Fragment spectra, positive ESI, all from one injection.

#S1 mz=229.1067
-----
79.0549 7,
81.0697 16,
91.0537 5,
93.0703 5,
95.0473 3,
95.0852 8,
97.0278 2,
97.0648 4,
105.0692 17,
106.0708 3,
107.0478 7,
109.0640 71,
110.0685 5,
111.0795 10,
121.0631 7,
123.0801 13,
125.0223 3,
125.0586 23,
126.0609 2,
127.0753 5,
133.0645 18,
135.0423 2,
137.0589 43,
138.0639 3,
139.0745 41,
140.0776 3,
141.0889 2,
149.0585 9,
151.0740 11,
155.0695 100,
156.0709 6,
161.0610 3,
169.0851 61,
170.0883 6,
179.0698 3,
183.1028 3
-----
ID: Ion C11H17O5+, likely [M+H]+ of C11H16O5; structure open. (p = 0.95). Retention 173 s.
Annotated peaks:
  m/z 79.0549 C6H7+
  m/z 81.0697 C6H9+
  m/z 91.0537 C7H7+
  m/z 93.0703 C7H9+
  m/z 95.0852 C7H11+
  m/z 97.0648 C6H9O+
  m/z 105.0692 C8H9+
  m/z 107.0478 C7H7O+
  m/z 109.0640 C7H9O+
  m/z 111.0795 C7H11O+
  m/z 123.0801 C8H11O+
  m/z 125.0586 C7H9O2+
  m/z 127.0753 C7H11O2+
  m/z 133.0645 C9H9O+ loss of C2H8O4
  m/z 139.0745 C8H11O2+ loss of C3H6O3
  m/z 149.0585 C9H9O2+ loss of C2H8O3
  m/z 151.0740 C9H11O2+ loss of C2H6O3
  m/z 155.0695 C8H11O3+ loss of C3H6O2
  m/z 169.0851 C9H13O3+ loss of C2H4O2

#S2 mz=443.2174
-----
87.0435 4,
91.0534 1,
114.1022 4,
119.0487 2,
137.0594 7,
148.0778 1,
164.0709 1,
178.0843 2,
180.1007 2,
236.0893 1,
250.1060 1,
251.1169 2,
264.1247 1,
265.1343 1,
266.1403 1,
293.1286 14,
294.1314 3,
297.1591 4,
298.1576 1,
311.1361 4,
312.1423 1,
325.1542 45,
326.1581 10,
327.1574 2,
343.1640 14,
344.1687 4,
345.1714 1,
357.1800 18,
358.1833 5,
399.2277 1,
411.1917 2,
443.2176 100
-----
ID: No annotation. Retention 237 s.

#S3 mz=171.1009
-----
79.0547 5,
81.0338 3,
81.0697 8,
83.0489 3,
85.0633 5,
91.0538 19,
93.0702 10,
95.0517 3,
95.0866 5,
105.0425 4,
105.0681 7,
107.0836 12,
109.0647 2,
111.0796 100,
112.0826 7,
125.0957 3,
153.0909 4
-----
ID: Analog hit: Godecke | O=C1CC2(CCCCC2)CO1 | [M+H]+ | delta +15.9949 | +O. 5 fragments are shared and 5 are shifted. Ion C9H15O3+, neutral C9H14O3. The formula is firmer than the structure. Retention 127 s.
Annotated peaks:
  m/z 79.0547 C6H7+ loss of C3H8O3
  m/z 81.0338 C5H5O+ loss of C4H10O2
  m/z 81.0697 C6H9+ loss of C3H6O3
  m/z 83.0489 C5H7O+ loss of C4H8O2
  m/z 91.0538 C7H7+ loss of C2H8O3
  m/z 93.0702 C7H9+ loss of C2H6O3
  m/z 109.0647 C7H9O+ loss of C2H6O2
  m/z 111.0796 C7H11O+ loss of C2H4O2
  m/z 125.0957 C8H13O+ loss of CH2O2

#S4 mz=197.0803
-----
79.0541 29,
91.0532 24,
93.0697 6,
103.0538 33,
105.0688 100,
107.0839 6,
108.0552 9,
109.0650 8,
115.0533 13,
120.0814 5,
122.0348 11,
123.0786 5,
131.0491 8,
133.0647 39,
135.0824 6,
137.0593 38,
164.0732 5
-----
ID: Composition C10H13O4+; not identified further. (p = 1.00). Retention 201 s.
Annotated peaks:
  m/z 79.0541 C6H7+
  m/z 91.0532 C7H7+
  m/z 93.0697 C7H9+
  m/z 103.0538 C8H7+ loss of C2H6O4
  m/z 105.0688 C8H9+ loss of C2H4O4
  m/z 109.0650 C7H9O+ loss of C3H4O3
  m/z 115.0533 C9H7+ loss of CH6O4
  m/z 122.0348 C7H6O2+•
  m/z 131.0491 C9H7O+ loss of CH6O3
  m/z 133.0647 C9H9O+ loss of CH2O2 + H2O

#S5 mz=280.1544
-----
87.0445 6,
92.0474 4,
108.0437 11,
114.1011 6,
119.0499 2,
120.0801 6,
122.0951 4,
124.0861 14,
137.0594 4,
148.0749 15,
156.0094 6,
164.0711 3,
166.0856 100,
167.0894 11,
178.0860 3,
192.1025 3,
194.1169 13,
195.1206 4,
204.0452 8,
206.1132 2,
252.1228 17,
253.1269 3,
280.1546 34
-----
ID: Composition C15H22NO4+; not identified further. (p = 0.99). Retention 196 s.
Annotated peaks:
  m/z 87.0445 C4H7O2+
  m/z 108.0437 C6H6NO+
  m/z 120.0801 C8H10N+
  m/z 122.0951 C8H12N+
  m/z 148.0749 C9H10NO+
  m/z 166.0856 C9H12NO2+
  m/z 194.1169 C11H16NO2+ loss of C4H6O2
  m/z 252.1228 C13H18NO4+ loss of C2H4
  m/z 280.1546 C15H22NO4+ (precursor)

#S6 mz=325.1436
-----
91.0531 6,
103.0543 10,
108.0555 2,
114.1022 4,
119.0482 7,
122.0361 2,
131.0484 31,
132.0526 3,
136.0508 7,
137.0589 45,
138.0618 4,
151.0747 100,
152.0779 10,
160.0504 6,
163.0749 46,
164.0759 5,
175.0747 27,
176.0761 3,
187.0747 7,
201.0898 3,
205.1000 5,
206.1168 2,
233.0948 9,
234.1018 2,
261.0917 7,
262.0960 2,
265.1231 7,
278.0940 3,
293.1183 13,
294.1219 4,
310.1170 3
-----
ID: Composition C20H21O4+; not identified further. (p = 1.00). Retention 243 s.
Annotated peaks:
  m/z 91.0531 C7H7+
  m/z 103.0543 C8H7+
  m/z 119.0482 C8H7O+
  m/z 131.0484 C9H7O+
  m/z 151.0747 C9H11O2+
  m/z 163.0749 C10H11O2+
  m/z 175.0747 C11H11O2+
  m/z 187.0747 C12H11O2+
  m/z 205.1000 C16H13+
  m/z 233.0948 C17H13O+ loss of C3H8O3

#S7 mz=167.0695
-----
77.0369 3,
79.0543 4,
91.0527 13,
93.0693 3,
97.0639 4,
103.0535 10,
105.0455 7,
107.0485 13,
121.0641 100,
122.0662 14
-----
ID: Ion C9H11O3+, likely [M+H]+ of C9H10O3; structure open. (p = 0.95). Retention 146 s.
Ranked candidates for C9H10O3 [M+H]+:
  3-Methoxyphenylacetic acid, COc1cccc(CC(=O)O)c1 (6%)
  2-(4-hydroxyphenyl)propionic acid, CC(C(=O)O)c1ccc(O)cc1 (6%)
  other (88%)
Annotated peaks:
  m/z 79.0543 C6H7+ loss of C3H4O3
  m/z 103.0535 C8H7+ loss of CH2O2 + H2O
  m/z 107.0485 C7H7O+ loss of C2H4O2
  m/z 121.0641 C8H9O+ loss of CH2O2

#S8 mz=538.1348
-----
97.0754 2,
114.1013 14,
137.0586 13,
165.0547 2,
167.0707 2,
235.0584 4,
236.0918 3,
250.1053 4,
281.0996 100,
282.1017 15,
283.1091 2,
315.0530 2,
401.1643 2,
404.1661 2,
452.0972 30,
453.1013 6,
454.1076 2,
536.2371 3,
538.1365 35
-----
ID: Unknown. Retention 244 s.

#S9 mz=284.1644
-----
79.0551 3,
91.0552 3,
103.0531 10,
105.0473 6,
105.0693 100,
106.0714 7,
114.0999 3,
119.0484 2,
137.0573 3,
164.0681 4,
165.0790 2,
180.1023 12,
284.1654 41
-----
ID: Composition C18H22NO2+; not identified further. (p = 0.98). Retention 263 s.
Annotated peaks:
  m/z 103.0531 C8H7+
  m/z 105.0693 C8H9+
  m/z 180.1023 C10H14NO2+
  m/z 284.1654 C18H22NO2+ (precursor)

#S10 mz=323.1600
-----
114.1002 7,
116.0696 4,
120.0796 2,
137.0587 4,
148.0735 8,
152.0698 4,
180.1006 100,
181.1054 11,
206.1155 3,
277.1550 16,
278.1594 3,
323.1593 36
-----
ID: Ion C16H23N2O5+, likely [M+H]+ of C16H22N2O5; structure open. (p = 0.98). Retention 188 s.
Annotated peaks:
  m/z 116.0696 C5H10NO2+
  m/z 152.0698 C8H10NO2+
  m/z 180.1006 C10H14NO2+
  m/z 277.1550 C15H21N2O3+ loss of CH2O2
  m/z 323.1593 C16H23N2O5+ (precursor)

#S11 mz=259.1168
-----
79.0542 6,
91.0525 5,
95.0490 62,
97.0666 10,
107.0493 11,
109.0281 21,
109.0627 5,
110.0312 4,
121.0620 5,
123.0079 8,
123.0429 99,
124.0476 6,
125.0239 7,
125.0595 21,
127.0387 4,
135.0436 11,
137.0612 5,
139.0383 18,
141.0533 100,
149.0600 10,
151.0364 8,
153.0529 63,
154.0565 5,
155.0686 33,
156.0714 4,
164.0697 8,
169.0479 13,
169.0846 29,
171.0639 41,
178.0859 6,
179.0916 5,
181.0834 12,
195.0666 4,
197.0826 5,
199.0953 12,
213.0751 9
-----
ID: Composition C12H19O6+; not identified further. (p = 0.95). Retention 249 s.
Annotated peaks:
  m/z 79.0542 C6H7+
  m/z 95.0490 C6H7O+
  m/z 107.0493 C7H7O+
  m/z 109.0281 C6H5O2+
  m/z 123.0429 C7H7O2+
  m/z 125.0595 C7H9O2+
  m/z 127.0387 C6H7O3+
  m/z 135.0436 C8H7O2+
  m/z 139.0383 C7H7O3+
  m/z 141.0533 C7H9O3+
  m/z 149.0600 C9H9O2+
  m/z 153.0529 C8H9O3+
  m/z 155.0686 C8H11O3+
  m/z 169.0479 C8H9O4+ loss of C4H10O2
  m/z 169.0846 C9H13O3+ loss of C3H6O3
  m/z 171.0639 C8H11O4+ loss of C4H8O2
  m/z 179.0916 C7H15O5+ loss of C5H4O
  m/z 199.0953 C10H15O4+ loss of C2H4O2
  m/z 213.0751 C10H13O5+ loss of C2H6O

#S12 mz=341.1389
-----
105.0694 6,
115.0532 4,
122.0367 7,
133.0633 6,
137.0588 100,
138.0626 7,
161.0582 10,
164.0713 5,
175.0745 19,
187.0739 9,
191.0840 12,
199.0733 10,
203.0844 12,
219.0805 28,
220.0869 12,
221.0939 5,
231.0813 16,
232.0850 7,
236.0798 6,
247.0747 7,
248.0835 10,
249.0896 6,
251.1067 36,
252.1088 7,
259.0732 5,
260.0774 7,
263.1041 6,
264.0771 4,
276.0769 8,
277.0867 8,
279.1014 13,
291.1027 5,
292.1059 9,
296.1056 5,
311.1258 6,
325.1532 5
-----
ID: Composition C20H21O5+; not identified further. (p = 1.00). Retention 262 s.
Annotated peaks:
  m/z 105.0694 C8H9+
  m/z 115.0532 C9H7+
  m/z 133.0633 C9H9O+
  m/z 161.0582 C10H9O2+
  m/z 175.0745 C11H11O2+
  m/z 187.0739 C12H11O2+
  m/z 191.0840 C15H11+
  m/z 199.0733 C13H11O2+
  m/z 203.0844 C16H11+
  m/z 219.0805 C16H11O+
  m/z 220.0869 C16H12O+•
  m/z 221.0939 C16H13O+
  m/z 247.0747 C17H11O2+ loss of C3H10O3
  m/z 248.0835 C17H12O2+•
  m/z 249.0896 C17H13O2+ loss of C3H8O3
  m/z 251.1067 C17H15O2+ loss of C3H6O3
  m/z 259.0732 C18H11O2+ loss of C2H10O3
  m/z 263.1041 C18H15O2+ loss of C2H6O3
  m/z 279.1014 C18H15O3+ loss of C2H6O2
  m/z 311.1258 C19H19O4+ loss of CH2O

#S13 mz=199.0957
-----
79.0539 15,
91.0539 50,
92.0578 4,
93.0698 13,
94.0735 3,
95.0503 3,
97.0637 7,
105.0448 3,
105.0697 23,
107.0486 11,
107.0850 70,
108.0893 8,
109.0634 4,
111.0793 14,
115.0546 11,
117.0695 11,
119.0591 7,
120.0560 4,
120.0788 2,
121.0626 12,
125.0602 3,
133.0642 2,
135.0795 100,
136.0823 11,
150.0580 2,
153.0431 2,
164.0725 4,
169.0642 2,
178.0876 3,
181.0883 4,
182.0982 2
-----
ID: Level 3: related to the [M+H]+ ion of Piliformic-acid, CCCCCC=C(C(=O)O)C(C)C(=O)O, with -CH4 (-16.0313 Da). 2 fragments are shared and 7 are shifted. Formula C10H14O4, [M+H]+. The link is tentative. Retention 197 s.
Annotated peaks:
  m/z 79.0539 C6H7+
  m/z 91.0539 C7H7+
  m/z 105.0697 C8H9+ loss of C2H6O4
  m/z 107.0850 C8H11+ loss of C2H4O4
  m/z 109.0634 C7H9O+ loss of C3H6O3
  m/z 117.0695 C9H9+ loss of CH6O4
  m/z 135.0795 C9H11O+ loss of CH2O2 + H2O

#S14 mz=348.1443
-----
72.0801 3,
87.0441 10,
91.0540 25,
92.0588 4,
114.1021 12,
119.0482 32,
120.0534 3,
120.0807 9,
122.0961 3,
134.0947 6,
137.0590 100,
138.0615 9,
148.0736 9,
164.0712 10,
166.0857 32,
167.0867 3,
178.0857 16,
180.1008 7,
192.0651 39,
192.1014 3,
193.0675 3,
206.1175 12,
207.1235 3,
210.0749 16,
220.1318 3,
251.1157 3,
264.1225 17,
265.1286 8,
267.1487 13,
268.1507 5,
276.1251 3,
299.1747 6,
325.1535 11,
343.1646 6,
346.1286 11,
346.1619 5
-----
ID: Composition C18H22NO6+; not identified further. (p = 0.93). Retention 207 s.
Annotated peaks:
  m/z 87.0441 C4H7O2+
  m/z 91.0540 C7H7+
  m/z 119.0482 C8H7O+
  m/z 120.0807 C8H10N+
  m/z 134.0947 C9H12N+
  m/z 166.0857 C9H12NO2+
  m/z 178.0857 C10H12NO2+
  m/z 180.1008 C10H14NO2+
  m/z 192.0651 C10H10NO3+
  m/z 206.1175 C12H16NO2+
  m/z 210.0749 C10H12NO4+
  m/z 264.1225 C14H18NO4+ loss of C4H4O2

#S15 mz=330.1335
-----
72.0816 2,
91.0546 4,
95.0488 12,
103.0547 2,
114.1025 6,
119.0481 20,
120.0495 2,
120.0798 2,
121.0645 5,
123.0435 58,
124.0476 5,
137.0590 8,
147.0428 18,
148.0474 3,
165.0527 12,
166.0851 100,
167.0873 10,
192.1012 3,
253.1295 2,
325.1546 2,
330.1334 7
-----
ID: Ion C18H20NO5+, likely [M+H]+ of C18H19NO5; structure open. (p = 0.78). Retention 180 s.
Ranked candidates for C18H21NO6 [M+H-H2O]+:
  CN(CC(O)c1ccc(O)c(O)c1)C(=O)CCc1ccc(O)c(O)c1 (in silico) (18%)
  CN(CC(O)c1ccc(O)c(O)c1)C(Cc1ccc(O)cc1)C(=O)O (in silico) (3%)
  other (79%)
Annotated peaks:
  m/z 95.0488 C6H7O+
  m/z 119.0481 C8H7O+
  m/z 121.0645 C8H9O+
  m/z 123.0435 C7H7O2+
  m/z 147.0428 C9H7O2+
  m/z 166.0851 C9H12NO2+
  m/z 330.1334 C18H20NO5+ (precursor)

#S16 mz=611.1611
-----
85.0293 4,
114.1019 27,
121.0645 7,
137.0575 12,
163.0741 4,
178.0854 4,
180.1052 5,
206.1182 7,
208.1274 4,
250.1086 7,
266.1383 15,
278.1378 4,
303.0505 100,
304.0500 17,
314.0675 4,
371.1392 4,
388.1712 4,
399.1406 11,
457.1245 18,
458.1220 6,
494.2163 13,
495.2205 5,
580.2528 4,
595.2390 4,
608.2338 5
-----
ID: Composition C27H31O16+; not identified further. Class: Flavonoids. (p = 0.99). Retention 226 s.
Annotated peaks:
  m/z 121.0645 C8H9O+
  m/z 303.0505 C15H11O7+
  m/z 399.1406 C22H23O7+

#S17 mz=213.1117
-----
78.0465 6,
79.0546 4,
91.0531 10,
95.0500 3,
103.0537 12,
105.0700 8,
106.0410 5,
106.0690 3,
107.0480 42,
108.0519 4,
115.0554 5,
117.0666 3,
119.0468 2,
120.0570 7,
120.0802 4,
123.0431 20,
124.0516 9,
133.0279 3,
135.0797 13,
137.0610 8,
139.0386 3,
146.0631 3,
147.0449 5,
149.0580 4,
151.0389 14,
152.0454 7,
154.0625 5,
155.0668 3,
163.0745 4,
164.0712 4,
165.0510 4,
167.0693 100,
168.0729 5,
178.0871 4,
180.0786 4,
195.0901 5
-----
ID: Ion C11H17O4+, likely [M+H]+ of C11H16O4; structure open. Class: Phenols. (p = 0.99). Retention 206 s.
Annotated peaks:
  m/z 79.0546 C6H7+
  m/z 91.0531 C7H7+
  m/z 103.0537 C8H7+
  m/z 105.0700 C8H9+
  m/z 107.0480 C7H7O+
  m/z 123.0431 C7H7O2+ loss of C4H10O2
  m/z 135.0797 C9H11O+ loss of C2H6O3
  m/z 151.0389 C8H7O3+ loss of C3H10O
  m/z 163.0745 C10H11O2+ loss of CH6O2
  m/z 167.0693 C9H11O3+ loss of C2H6O

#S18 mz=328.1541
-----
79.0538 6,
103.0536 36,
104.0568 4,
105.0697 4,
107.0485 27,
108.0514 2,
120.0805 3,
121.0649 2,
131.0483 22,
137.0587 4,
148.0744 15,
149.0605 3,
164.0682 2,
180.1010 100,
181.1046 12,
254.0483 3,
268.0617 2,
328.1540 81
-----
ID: Composition C19H22NO4+; not identified further. (p = 1.00). Retention 258 s.
Annotated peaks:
  m/z 79.0538 C6H7+
  m/z 103.0536 C8H7+
  m/z 105.0697 C8H9+
  m/z 107.0485 C7H7O+
  m/z 131.0483 C9H7O+
  m/z 148.0744 C9H10NO+
  m/z 180.1010 C10H14NO2+
  m/z 328.1540 C19H22NO4+ (precursor)

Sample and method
Source given for the study: food metagenome
Mass spectrometer: maXis
Food source: plant
Extract: ethanol-water (19:1)
Method: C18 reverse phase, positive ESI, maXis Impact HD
Material: tomato cherry tomato sauce
Project: GFOP - Food - Italy - Italy plate2
Tags: food, Italy
